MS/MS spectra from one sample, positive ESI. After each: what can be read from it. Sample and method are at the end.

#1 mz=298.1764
[110.0713, 35] C5H8N3+ | [170.0924, 63] C7H12N3O2+ |
[184.1083, 152] C8H14N3O2+ | [224.1651, 42] C13H22NO2+ (CH2N2O2 lost) |
[248.1398, 62] C13H18N3O2+ (CH6O2 lost) | [254.1494, 30] C12H20N3O3+ (C2H4O lost) |
[266.1024, 31] | [266.1500, 97] C13H20N3O3+ (CH4O lost) |
[280.1661, 214] C14H22N3O3+ (H2O lost) | [298.1760, 999] C14H24N3O4+ (precursor)
Call: Best ion formula, uncertain: C14H24N3O4+. Estimated probability 0.64. Retention 4.1 min.

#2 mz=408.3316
[85.1014, 207] C6H13+ | [89.0598, 812] |
[107.0698, 67] C4H11O3+ | [109.1014, 76] C8H13+ |
[117.0547, 999] C5H9O3+ | [133.0860, 248] |
[177.1124, 74] | [195.1223, 272] C8H19O5+ |
[223.1187, 101] C9H19O6+ | [363.3116, 268] C20H43O5+ (CH3NO lost)
Call: C21H46NO6+; most likely C21H42O6 as [M+NH4]+. No structure assigned. Estimated probability 0.97. Retention 11.2 min.
Candidates for C21H42O6 [M+NH4]+, with the chance of each: 2-[2-[2-(2-dodecoxyethoxy)ethoxy]ethoxy]ethyl formate, CCCCCCCCCCCCOCCOCCOCCOCCOC=O: 42% | none of these: 58%

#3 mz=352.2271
[97.0646, 26] | [98.9841, 48] |
[123.0805, 21] | [210.1405, 24] |
[279.0923, 31] | [292.2062, 360] C21H26N+ (C2H4O2 lost) |
[310.2159, 115] C21H28NO+ (C2H2O lost) | [337.2153, 64] |
[338.2115, 698] C22H28NO2+ (CH2 lost) | [352.2273, 999] C23H30NO2+ (precursor)
Call: C23H30NO2+; most likely C23H29NO2 as [M+H]+. No structure assigned. Estimated probability 0.77. Retention 11.4 min.

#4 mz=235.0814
[101.0234, 127] C4H5O3+ | [119.0340, 199] C4H7O4+ |
[143.0340, 999] C6H7O4+ (C3H8O3 lost) | [153.0183, 34] |
[175.0602, 38]
Call: C9H15O7+; most likely C9H14O7 as [M+H]+. No structure assigned. Estimated probability 0.99. Retention 3.7 min.
Candidates for C9H14O7 [M+H]+, with the chance of each: Trimethyl citrate, COC(=O)CC(O)(CC(=O)OC)C(=O)OC: 30% | 3-ethoxycarbonyl-3-hydroxy-5-methoxy-5-oxopentanoic acid, CCOC(=O)C(O)(CC(=O)O)CC(=O)OC: 5% | none of these: 65%

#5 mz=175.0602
[87.0077, 41] C3H3O3+ (C4H8O2 lost) | [101.0234, 375] C4H5O3+ (C3H6O2 lost) |
[119.0340, 999] C4H7O4+ (C3H4O lost) | [129.0183, 79] C5H5O4+ (C2H6O lost) |
[143.0340, 722] C6H7O4+ (CH4O lost)
Call: Ion formula C7H11O5+; adduct and structure open. Estimated probability 1.00. Retention 3.7 min.

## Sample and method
Source given for the study: environmental samples
MS platform: Q Exactive
Study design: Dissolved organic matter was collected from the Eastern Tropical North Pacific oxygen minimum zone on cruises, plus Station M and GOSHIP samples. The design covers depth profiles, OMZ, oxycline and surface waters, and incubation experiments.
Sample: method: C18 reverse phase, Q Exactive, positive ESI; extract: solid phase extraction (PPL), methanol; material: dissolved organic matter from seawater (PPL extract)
Data set: Lab ETNP 2017 and 2018
